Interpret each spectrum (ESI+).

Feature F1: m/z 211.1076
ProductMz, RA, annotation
82.065, 15, C5H8N+
87.045, 10, 
94.065, 9, C6H8N+
108.045, 4, 
122.096, 8, C8H12N+ loss of C2H3NO3
132.081, 12, C9H10N+ loss of CH5NO3
150.091, 100, C9H12NO+ loss of CH3NO2
151.094, 8, 
168.101, 10, C9H14NO2+ loss of HNCO
176.069, 10, C10H10NO2+ loss of H2O + NH3
194.080, 4, 
Annotation: Likely formula C10H14N2O3 ([M+H]+, ion C10H15N2O3+). Estimated probability 1.00. RT 2.5 min.

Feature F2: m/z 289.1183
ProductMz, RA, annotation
130.067, 7, 
135.093, 7, 
144.082, 6, 
145.076, 12, C9H9N2+
146.058, 6, 
160.085, 9, 
163.125, 12, 
168.080, 11, C12H10N+
169.083, 6, 
170.096, 100, C12H12N+
171.098, 11, 
174.092, 8, 
180.081, 32, C13H10N+
182.095, 9, C13H12N+
184.074, 7, C12H10NO+
187.088, 6, 
197.070, 7, C12H9N2O+ loss of C3H8O3
198.096, 12, 
201.102, 7, C12H13N2O+ loss of C3H4O3
210.093, 10, 
213.099, 7, 
216.102, 18, C13H14NO2+ loss of C2H3NO2
226.084, 8, 
229.134, 7, 
245.131, 8, 
274.113, 6, 
287.141, 9, 
287.173, 7, 
Annotation: Likely formula C15H16N2O4 ([M+H]+, ion C15H17N2O4+). Estimated probability 0.90. RT 2.5 min.
Structure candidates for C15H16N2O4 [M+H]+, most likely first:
O=C(O)CCC1NC(C(=O)O)Cc2c1[nH]c1ccccc21 (49%)
O=C(O)CCC1(C(=O)O)NCCc2c1[nH]c1ccccc21 (9%)
other (42%)

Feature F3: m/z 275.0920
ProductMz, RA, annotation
107.049, 49, C7H7O+
108.053, 4, 
111.044, 4, C6H7O2+
119.049, 5, 
121.029, 3, 
121.065, 9, C8H9O+
123.044, 11, C7H7O2+
131.048, 5, 
139.038, 100, C7H7O3+
140.042, 9, 
145.066, 15, 
146.061, 5, 
147.044, 7, C9H7O2+
149.059, 27, C9H9O2+
161.061, 4, 
163.081, 4, 
163.123, 5, 
165.054, 3, 
173.060, 6, C11H9O2+
175.084, 3, 
175.122, 3, 
186.094, 6, 
189.104, 4, 
191.071, 14, 
203.120, 3, 
273.128, 3, 
273.159, 3, 
Annotation: [M+H]+ of C15H14O5. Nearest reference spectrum Afzelechin, Oc1ccc(C2Oc3cc(O)cc(O)c3CC2O)cc1; the fit is partial, so an isomer is as likely. RT 2.5 min.

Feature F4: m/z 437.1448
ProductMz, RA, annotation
107.049, 23, C7H7O+
121.064, 3, 
127.038, 3, 
139.039, 100, C7H7O3+
140.042, 9, 
149.060, 31, C9H9O2+
163.039, 5, C9H7O3+
169.050, 5, C8H9O4+
191.070, 22, C11H11O3+
192.066, 3, 
204.067, 6, 
233.084, 3, 
246.075, 5, 
247.107, 3, 
254.133, 3, 
257.084, 4, 
275.092, 31, C15H15O5+
276.091, 6, 
303.135, 3, 
313.120, 3, 
349.178, 4, 
419.185, 5, 
434.207, 6, 
434.219, 7, 
435.209, 9, 
Annotation: OCC1OC(Oc2cc(O)c3c(c2)OC(c2ccc(O)cc2)C(O)C3)C(O)C(O)C1O or a close isomer (C21H24O10, [M+H]+). Class: Flavonoids. Estimated probability 0.92. RT 2.5 min.
Structure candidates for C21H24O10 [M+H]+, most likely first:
OCC1OC(Oc2cc(O)c3c(c2)OC(c2ccc(O)cc2)C(O)C3)C(O)C(O)C1O (38%)
epiafzelechin 3-o-beta-d-allopyranoside, OCC1OC(OC2Cc3c(O)cc(O)cc3OC2c2ccc(O)cc2)C(O)C(O)C1O (7%)
OCC1OC(Oc2cc(O)cc3c2CC(O)C(c2ccc(O)cc2)O3)C(O)C(O)C1O (4%)
OCC1OC(Oc2ccc(C3Oc4cc(O)cc(O)c4CC3O)cc2)C(O)C(O)C1O (4%)
other (47%)

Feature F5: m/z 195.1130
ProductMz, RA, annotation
104.050, 5, C7H6N+ loss of C3H9NO2
108.080, 4, C7H10N+ loss of C3H5NO2
120.065, 7, 
121.076, 18, C7H9N2+ loss of C3H6O2
122.060, 6, C7H8NO+ loss of C3H7NO
122.083, 9, 
123.091, 9, C7H11N2+ loss of C3H4O2
132.066, 19, 
133.076, 14, C8H9N2+ loss of C2H6O2
134.083, 10, 
135.046, 7, 
135.091, 46, C8H11N2+ loss of C2H4O2
136.099, 36, C8H12N2+•
137.101, 5, 
145.078, 6, 
147.091, 100, C9H11N2+ loss of CH4O2
148.096, 14, 
149.068, 5, 
149.106, 24, C9H13N2+ loss of CH2O2
150.116, 7, 
151.121, 9, 
159.091, 5, C10H11N2+ loss of 2 H2O
162.076, 5, 
164.095, 7, 
165.099, 5, 
193.171, 7, 
Annotation: The ion is C10H15N2O2+. Estimated probability 0.99. RT 2.5 min.

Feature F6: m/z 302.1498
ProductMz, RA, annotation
171.092, 5, C11H11N2+
184.094, 5, 
185.107, 14, C12H13N2+
197.102, 4, 
198.100, 15, C9H14N2O3+•
199.110, 17, 
200.120, 8, 
211.111, 5, C15H15O+ loss of CH5N3O2
212.118, 56, C13H14N3+ loss of C3H6O3
213.125, 21, C13H15N3+•
214.133, 45, C13H16N3+ loss of C3H4O3
215.139, 5, 
224.116, 7, 
226.085, 5, C14H12NO2+ loss of C2H8N2O
226.135, 6, 
238.133, 14, C15H16N3+ loss of CH2O2 + H2O
240.110, 5, 
241.097, 5, C14H13N2O2+ loss of C2H7NO
242.129, 100, C14H16N3O+ loss of C2H4O2
243.132, 9, 
254.127, 5, C15H16N3O+ loss of CH4O2
256.146, 12, 
266.127, 12, C16H16N3O+ loss of 2 H2O
272.138, 5, C15H18N3O2+ loss of CH2O
284.138, 18, C16H18N3O2+ loss of H2O
284.187, 5, 
285.121, 6, C16H17N2O3+ loss of NH3
302.149, 12, C16H20N3O3+ (precursor)
Annotation: Likely formula C16H19N3O3 ([M+H]+, ion C16H20N3O3+). Estimated probability 0.86. RT 2.6 min.

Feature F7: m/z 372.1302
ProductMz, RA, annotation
135.044, 12, C8H7O2+
145.028, 10, C9H5O2+
163.039, 100, C9H7O3+
164.043, 11, 
Annotation: Likely formula C16H18O9 ([M+NH4]+, ion C16H22NO9+). Class: Cinnamic acids and derivatives. Estimated probability 0.98. RT 2.6 min.

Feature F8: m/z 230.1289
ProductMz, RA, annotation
107.049, 6, C7H7O+
120.068, 2, 
128.061, 2, 
131.048, 2, C9H7O+ loss of C4H9N3
133.065, 2, 
134.060, 2, C8H8NO+ loss of C5H8N2
143.084, 2, 
145.064, 2, 
146.057, 4, 
152.061, 3, 
153.070, 9, C12H9+ loss of CH7N3O
159.068, 7, C10H9NO+•
160.076, 5, C10H10NO+ loss of C3H6N2
168.079, 2, 
169.065, 2, 
171.081, 6, C12H11O+ loss of CH5N3
173.083, 4, 
184.077, 2, 
185.105, 2, 
186.091, 5, C12H12NO+ loss of CH4N2
188.083, 6, C10H10N3O+ loss of C3H6
188.106, 6, C12H14NO+ loss of CH2N2
196.076, 5, 
198.080, 2, 
201.101, 2, 
213.102, 49, C13H13N2O+ loss of NH3
214.105, 5, 
230.129, 100, C13H16N3O+ (precursor)
Annotation: Likely formula C13H15N3O ([M+H]+, ion C13H16N3O+). Estimated probability 0.95. RT 2.7 min.

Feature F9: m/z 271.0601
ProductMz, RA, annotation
80.052, 8, 
107.051, 8, 
119.049, 11, C8H7O+
121.027, 15, 
121.079, 9, 
131.047, 8, 
133.076, 8, 
141.070, 10, C11H9+
144.081, 14, 
145.074, 9, 
149.023, 48, C8H5O3+
153.018, 24, C7H5O4+
161.107, 9, 
171.089, 9, 
173.103, 10, 
182.086, 9, 
187.081, 11, 
195.092, 12, 
197.060, 13, C13H9O2+ loss of C2H2O3
199.080, 9, 
209.106, 26, 
215.070, 100, C13H11O3+ loss of C2O2
227.121, 8, 
243.066, 13, C14H11O4+ loss of CO
255.112, 9, 
269.130, 14, 
269.182, 8, 
271.060, 28, C15H11O5+ (precursor)
Annotation: The ion is C15H11O5+. Estimated probability 1.00. RT 2.7 min.

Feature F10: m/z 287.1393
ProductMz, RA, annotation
149.023, 8, C8H5O3+
168.081, 5, C12H10N+
170.097, 17, C12H12N+
180.083, 5, 
181.076, 9, C12H9N2+
182.084, 36, C12H10N2+•
183.088, 9, 
189.100, 6, 
193.076, 11, C13H9N2+ loss of C3H10O3
195.091, 8, C13H11N2+ loss of C3H8O3
197.069, 7, 
202.087, 13, C12H12NO2+ loss of C4H7NO
206.085, 14, C14H10N2+•
207.092, 21, C14H11N2+ loss of C2H8O3
208.100, 35, C14H12N2+•
209.107, 42, C14H13N2+ loss of C2H6O3
210.109, 6, 
215.070, 21, C13H11O3+ loss of C3H8N2
219.091, 12, C15H11N2+ loss of CH8O3
220.097, 5, 
221.108, 7, C15H13N2+ loss of CH6O3
223.122, 11, C15H15N2+ loss of CH2O2 + H2O
233.108, 18, C16H13N2+ loss of 3 H2O
251.118, 28, C16H15N2O+ loss of 2 H2O
252.120, 8, 
269.128, 100, C16H17N2O2+ loss of H2O
270.133, 17, 
287.138, 15, C16H19N2O3+ (precursor)
Annotation: Likely formula C16H18N2O3 ([M+H]+, ion C16H19N2O3+). Estimated probability 0.97. RT 2.7 min.
Structure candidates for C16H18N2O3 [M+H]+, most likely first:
5-(9H-pyrido[3,4-b]indol-1-yl)pentane-1,2,5-triol, OCC(O)CCC(O)c1nccc2c1[nH]c1ccccc12 (in silico) (7%)
CC(C(O)CO)C(O)c1nccc2c1[nH]c1ccccc12 (in silico) (5%)
OCC(O)C(O)CCc1nccc2c1[nH]c1ccccc12 (in silico) (3%)
other (85%)

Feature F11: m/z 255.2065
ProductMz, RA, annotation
94.066, 5, 
121.075, 6, C7H9N2+
123.091, 16, C7H11N2+
124.099, 15, 
137.108, 12, C8H13N2+
139.086, 5, C7H11N2O+
145.081, 3, 
147.091, 5, 
148.100, 5, 
150.114, 4, 
151.122, 7, C9H15N2+
163.123, 33, 
164.128, 4, 
165.101, 4, 
166.111, 7, 
179.155, 11, C11H19N2+ loss of C3H8O2
180.159, 3, 
181.133, 100, C10H17N2O+ loss of C4H10O
182.138, 10, 
197.133, 3, 
199.144, 18, C10H19N2O2+ loss of C4H8
207.188, 3, 
219.183, 3, 
237.198, 30, 
253.189, 5, 
255.207, 87, C14H27N2O2+ (precursor)
Annotation: The ion is C14H27N2O2+. Estimated probability 0.93. RT 2.7 min.

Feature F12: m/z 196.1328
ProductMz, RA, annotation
94.066, 43, C6H8N+
107.059, 6, 
108.067, 5, 
109.054, 4, 
120.079, 7, 
121.077, 6, 
122.060, 100, C7H8NO+ loss of C4H10O
122.085, 8, 
123.064, 6, 
123.093, 15, 
135.042, 3, 
135.070, 5, 
135.093, 6, 
136.075, 9, C8H10NO+ loss of C3H8O
136.099, 9, 
137.104, 3, 
145.085, 5, 
149.107, 30, 
165.103, 3, 
168.066, 4, 
Annotation: The ion is C11H18NO2+. Estimated probability 0.97. RT 2.7 min.

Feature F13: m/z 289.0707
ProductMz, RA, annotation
107.049, 44, C7H7O+
119.050, 5, C8H7O+
120.081, 9, 
121.027, 14, 
129.102, 4, 
135.044, 9, C8H7O2+
139.038, 4, C7H7O3+
141.070, 6, 
147.043, 5, 
147.081, 4, 
149.023, 68, C8H5O3+
150.025, 5, 
153.018, 100, C7H5O4+
154.020, 6, 
167.033, 5, C8H7O4+
169.065, 7, C12H9O+
187.077, 5, 
197.060, 10, C13H9O2+ loss of C2H4O4
215.070, 99, C13H11O3+ loss of C2H2O3
216.073, 12, 
231.115, 4, 
242.058, 6, 
243.066, 12, C14H11O4+ loss of CH2O2
271.059, 6, C15H11O5+ loss of H2O
287.135, 4, 
Annotation: Level 2: Dihydrokaempferol | C15H12O6 | [M+H]+ | OC1C(=O)c2c(O)cc(O)cc2OC1c1ccc(O)cc1. RT 2.8 min.

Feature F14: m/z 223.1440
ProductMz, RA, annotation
81.058, 4, 
93.058, 6, 
95.060, 3, 
108.068, 19, C6H8N2+•
109.075, 31, C6H9N2+
120.069, 12, C7H8N2+•
121.076, 16, C7H9N2+
122.083, 5, 
125.046, 100, C6H7NO2+•
126.050, 6, 
133.074, 3, 
135.055, 4, C7H7N2O+ loss of C5H12O
135.093, 3, 
147.091, 19, C9H11N2+ loss of C3H8O2
148.062, 3, 
148.099, 18, C9H12N2+•
149.105, 21, 
150.111, 3, 
163.122, 4, 
166.074, 5, 
167.081, 5, C8H11N2O2+ loss of C4H8
177.139, 84, C11H17N2+ loss of CH2O2
178.143, 9, 
182.085, 6, 
223.144, 98, C12H19N2O2+ (precursor)
Annotation: The ion is C12H19N2O2+. Estimated probability 1.00. RT 2.8 min.

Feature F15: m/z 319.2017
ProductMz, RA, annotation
95.060, 3, C5H7N2+
107.058, 5, 
120.079, 2, 
121.075, 4, C7H9N2+
133.076, 10, C8H9N2+
148.077, 2, 
151.087, 13, C8H11N2O+
151.124, 2, C9H15N2+
161.107, 2, 
187.086, 12, C11H11N2O+
188.092, 4, 
201.103, 2, C12H13N2O+
203.119, 2, 
215.117, 5, C13H15N2O+
227.118, 18, 
243.149, 8, C15H19N2O+ loss of C3H8O2
244.151, 3, 
245.128, 49, C14H17N2O2+ loss of C4H10O
246.131, 5, 
261.123, 2, 
263.138, 10, C14H19N2O3+ loss of C4H8
283.181, 7, C18H23N2O+ loss of 2 H2O
301.190, 32, C18H25N2O2+ loss of H2O
302.194, 6, 
303.171, 3, C17H23N2O3+ loss of CH4
317.150, 2, 
317.184, 2, 
319.202, 100, C18H27N2O3+ (precursor)
Annotation: Likely formula C18H26N2O3 ([M+H]+, ion C18H27N2O3+). Estimated probability 0.95. RT 3.0 min.

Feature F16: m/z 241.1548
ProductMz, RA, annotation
107.060, 12, C6H7N2+
108.068, 31, C6H8N2+•
109.075, 17, C6H9N2+
121.075, 21, C7H9N2+
122.082, 9, C4H12NO3+
125.107, 21, C7H13N2+
133.076, 31, 
134.083, 46, C8H10N2+•
135.092, 26, C8H11N2+
136.099, 9, 
137.070, 9, C7H9N2O+
139.123, 9, C8H15N2+
145.077, 11, 
150.114, 21, 
151.124, 100, C9H15N2+ loss of C3H6O3
153.136, 10, 
161.072, 11, 
163.087, 14, C9H11N2O+ loss of C3H10O2
163.123, 64, C10H15N2+ loss of C2H6O3
164.127, 8, 
175.123, 17, C11H15N2+ loss of CH6O3
177.138, 76, C11H17N2+ loss of CH2O2 + H2O
179.118, 17, C10H15N2O+ loss of C2H6O2
193.131, 16, 
205.134, 67, C12H17N2O+ loss of 2 H2O
223.142, 26, 
239.177, 17, 
241.155, 30, C12H21N2O3+ (precursor)
Annotation: Likely formula C12H20N2O3 ([M+H]+, ion C12H21N2O3+). Estimated probability 0.99. RT 3.0 min.

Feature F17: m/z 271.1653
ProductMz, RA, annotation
97.075, 6, C5H9N2+
109.077, 9, C6H9N2+
121.076, 15, C7H9N2+
125.068, 5, 
137.070, 100, C7H9N2O+
138.074, 10, 
146.084, 9, 
147.090, 8, C9H11N2+
150.077, 17, 
151.087, 12, C8H11N2O+
152.132, 7, 
153.139, 15, C9H17N2+
164.071, 8, 
164.131, 18, C10H16N2+•
165.136, 9, 
177.139, 11, C11H17N2+ loss of C2H6O4
180.125, 49, C10H16N2O+•
181.133, 76, C10H17N2O+ loss of C3H6O3
189.138, 7, C12H17N2+ loss of CH6O4
191.119, 7, 
193.134, 84, C11H17N2O+ loss of C2H6O3
194.139, 10, 
207.150, 12, 
215.118, 7, 
229.118, 9, C10H17N2O4+ loss of C3H6
235.144, 21, C13H19N2O2+ loss of 2 H2O
269.129, 6, 
271.164, 57, C13H23N2O4+ (precursor)
Annotation: Ion C13H23N2O4+; neutral C13H22N2O4, RDBE 4; structure open. RT 3.0 min.

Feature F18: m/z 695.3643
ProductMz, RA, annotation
221.128, 1, C12H17N2O2+
222.113, 21, C12H16NO3+
223.115, 3, 
293.186, 11, C16H25N2O3+
294.189, 2, 
457.233, 2, C25H33N2O6+
458.236, 1, 
474.260, 1, C25H36N3O6+
513.307, 2, 
514.308, 1, 
531.317, 3, C28H43N4O6+
532.322, 1, 
678.344, 1, 
695.365, 100, C37H51N4O9+ (precursor)
Annotation: Likely formula C37H50N4O9 ([M+H]+, ion C37H51N4O9+). Estimated probability 0.99. RT 3.2 min.
Structure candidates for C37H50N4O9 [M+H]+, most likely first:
NCCCN(CCCCN(CCCNC(=O)CCc1ccc(O)c(O)c1)C(=O)CCc1ccc(O)c(O)c1)C(=O)CCc1ccc(O)c(O)c1 (19%)
O=C(CCc1ccc(O)c(O)c1)NCCCNCCCCN(CCCNC(=O)CCc1ccc(O)c(O)c1)C(=O)CCc1ccc(O)c(O)c1 (in silico) (19%)
other (62%)

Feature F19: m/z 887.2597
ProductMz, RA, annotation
271.060, 100, C15H11O5+
272.064, 17, 
433.114, 16, C21H21O10+
434.116, 4, 
725.208, 17, C36H37O16+
726.211, 8, 
887.259, 8, C42H47O21+ (precursor)
Annotation: Likely formula C42H47O21 ([M]+, ion C42H47O21+). Estimated probability 0.92. RT 3.3 min.
Structure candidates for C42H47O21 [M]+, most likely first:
Pelargonidin 3-(4'''-p-coumarylrutinoside)-5-glucoside, CC1OC(OCC2OC(Oc3cc4c(OC5OC(CO)C(O)C(O)C5O)cc(O)cc4[o+]c3-c3ccc(O)cc3)C(O)C(O)C2O)C(O)C(O)C1OC(=O)C=Cc1ccc(O)cc1 (46%)
other (54%)

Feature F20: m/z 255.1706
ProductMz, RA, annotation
121.076, 22, C7H9N2+
122.084, 36, C7H10N2+•
123.090, 20, 
134.083, 9, 
135.092, 30, C8H11N2+
136.039, 14, C7H6NO2+
147.091, 25, 
148.098, 37, 
149.106, 18, C9H13N2+
151.085, 9, 
153.138, 13, C9H17N2+
164.131, 23, C10H16N2+•
165.139, 100, C10H17N2+ loss of C3H6O3
166.144, 11, 
176.093, 15, C10H12N2O+•
177.103, 15, 
177.139, 61, C11H17N2+ loss of C2H6O3
189.137, 13, 
191.153, 55, C12H19N2+ loss of CH2O2 + H2O
193.133, 14, C11H17N2O+ loss of C2H6O2
207.147, 14, 
213.125, 17, 
219.149, 66, C13H19N2O+ loss of 2 H2O
220.151, 7, 
236.093, 12, 
237.158, 33, C13H21N2O2+ loss of H2O
253.193, 9, 
255.171, 50, C13H23N2O3+ (precursor)
Annotation: Likely formula C13H22N2O3 ([M+H]+, ion C13H23N2O3+). Estimated probability 0.79. RT 3.3 min.

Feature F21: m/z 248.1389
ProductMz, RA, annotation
121.076, 6, C7H9N2+
133.072, 10, 
146.072, 22, C8H8N3+
147.079, 100, C8H9N3+•
148.087, 31, C8H10N3+
149.081, 3, 
160.087, 29, C9H10N3+ loss of C4H8O2
161.091, 3, 
172.086, 3, 
187.110, 7, 
188.117, 4, 
202.134, 74, C12H16N3+ loss of CH2O2
203.136, 7, 
204.146, 4, 
248.138, 22, C13H18N3O2+ (precursor)
Annotation: Likely formula C13H17N3O2 ([M+H]+, ion C13H18N3O2+). Estimated probability 0.97. RT 3.3 min.

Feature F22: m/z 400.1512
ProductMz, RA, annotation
118.065, 10, C8H8N+
127.038, 7, C6H7O3+
130.066, 35, 
136.040, 7, C7H6NO2+
144.082, 22, 
146.059, 57, C9H8NO+
147.065, 6, 
160.039, 10, C9H6NO2+
168.069, 6, 
178.046, 8, 
188.071, 100, C11H10NO2+
189.073, 12, 
193.062, 6, 
222.110, 7, 
233.107, 5, C16H13N2+
236.056, 6, 
251.112, 7, 
267.111, 9, C16H15N2O2+
295.110, 9, 
297.124, 17, C17H17N2O3+
322.117, 6, C18H16N3O3+ loss of C2H6O3
323.103, 33, C18H15N2O4+ loss of C2H7NO2
324.109, 7, 
337.118, 6, C19H17N2O4+ loss of CH5NO2
347.102, 10, C20H15N2O4+ loss of 2 H2O + NH3
365.110, 13, 
398.169, 6, 
398.203, 7, 
Annotation: Likely formula C20H21N3O6 ([M+H]+, ion C20H22N3O6+). Estimated probability 0.91. RT 3.3 min.

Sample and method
Species: Solanum tuberosum
Mass spectrometer: maXis
Preparation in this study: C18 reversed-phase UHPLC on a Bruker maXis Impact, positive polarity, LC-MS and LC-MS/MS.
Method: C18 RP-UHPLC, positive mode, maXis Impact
Project: Food potato 2018
Repository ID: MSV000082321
